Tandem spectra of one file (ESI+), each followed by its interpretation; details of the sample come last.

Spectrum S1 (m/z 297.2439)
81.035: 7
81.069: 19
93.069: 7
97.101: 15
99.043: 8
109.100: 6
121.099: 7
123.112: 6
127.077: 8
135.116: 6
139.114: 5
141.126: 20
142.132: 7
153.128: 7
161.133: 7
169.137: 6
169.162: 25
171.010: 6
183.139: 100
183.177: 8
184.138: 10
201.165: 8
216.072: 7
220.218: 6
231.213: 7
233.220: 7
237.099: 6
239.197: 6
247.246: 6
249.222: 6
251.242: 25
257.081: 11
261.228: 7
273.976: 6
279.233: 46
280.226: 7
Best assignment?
The ion is C18H33O3+. Confidence 0.99. Retention 487 s.
Assigned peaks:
  m/z 81.035 C5H5O+
  m/z 81.069 C6H9+
  m/z 93.069 C7H9+
  m/z 97.101 C7H13+
  m/z 153.128 C10H17O+
  m/z 161.133 C12H17+
  m/z 183.139 C11H19O2+
  m/z 201.165 C15H21+ loss of C3H12O3
  m/z 231.213 C17H27+ loss of CH6O3
  m/z 249.222 C17H29O+ loss of CH4O2
  m/z 279.233 C18H31O2+ loss of H2O

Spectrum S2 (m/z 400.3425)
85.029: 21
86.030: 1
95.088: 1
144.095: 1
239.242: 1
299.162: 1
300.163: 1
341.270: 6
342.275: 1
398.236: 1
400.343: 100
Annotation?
The ion is C23H46NO4+. Likely class: Fatty Acyls. Confidence 1.00. Retention 460 s.
Assigned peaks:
  m/z 85.029 C4H5O2+
  m/z 341.270 C20H37O4+ loss of C3H9N
  m/z 400.343 C23H46NO4+ (precursor)

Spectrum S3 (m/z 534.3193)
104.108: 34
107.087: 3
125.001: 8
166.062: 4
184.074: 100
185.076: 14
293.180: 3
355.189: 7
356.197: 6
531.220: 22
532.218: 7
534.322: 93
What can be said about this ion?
C26H49NO8P+; most likely C26H48NO8P as [M+H]+. No structure assigned. Likely class: Glycerophospholipids. Confidence 0.93. Retention 346 s.
Assigned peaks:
  m/z 104.108 C5H14NO+
  m/z 125.001 C2H6O4P+
  m/z 184.074 C5H15NO4P+
  m/z 355.189 C15H32O7P+
  m/z 534.322 C26H49NO8P+ (precursor)
Chance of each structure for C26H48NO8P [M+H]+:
  CCCc1oc(CCCCCCCCC(=O)OCC(O)COP(=O)([O-])OCC[N+](C)(C)C)c(C)c1C (in silico): 6%
  CCCc1oc(CCCCCCCCC(=O)OC(CO)COP(=O)([O-])OCC[N+](C)(C)C)c(C)c1C (in silico): 4%
  not listed: 90%

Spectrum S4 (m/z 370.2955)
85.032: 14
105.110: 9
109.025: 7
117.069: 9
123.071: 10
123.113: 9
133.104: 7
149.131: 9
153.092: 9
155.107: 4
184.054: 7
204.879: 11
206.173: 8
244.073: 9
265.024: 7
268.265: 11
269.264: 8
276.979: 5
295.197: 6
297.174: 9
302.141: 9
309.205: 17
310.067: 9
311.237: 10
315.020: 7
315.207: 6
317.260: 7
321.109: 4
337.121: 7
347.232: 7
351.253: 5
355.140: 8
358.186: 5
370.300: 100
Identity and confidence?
Unassigned. Retention 374 s.

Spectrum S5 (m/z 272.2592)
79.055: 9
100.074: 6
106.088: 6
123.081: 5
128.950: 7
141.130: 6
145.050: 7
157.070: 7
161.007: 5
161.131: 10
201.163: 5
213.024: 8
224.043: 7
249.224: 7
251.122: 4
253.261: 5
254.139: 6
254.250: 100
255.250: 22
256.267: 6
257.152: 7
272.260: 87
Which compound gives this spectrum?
The ion is C16H34NO2+. Confidence 0.97. Retention 333 s.
Assigned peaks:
  m/z 79.055 C6H7+
  m/z 123.081 C8H11O+
  m/z 254.250 C16H32NO+ loss of H2O
  m/z 272.260 C16H34NO2+ (precursor)

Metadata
Organism: Homo sapiens
MS platform: maXis 4G
Preparation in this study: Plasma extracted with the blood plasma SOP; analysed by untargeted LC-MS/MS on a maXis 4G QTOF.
Material: blood plasma
Clinical group: healthy
Title: Nobel twin study blood plasma
MassIVE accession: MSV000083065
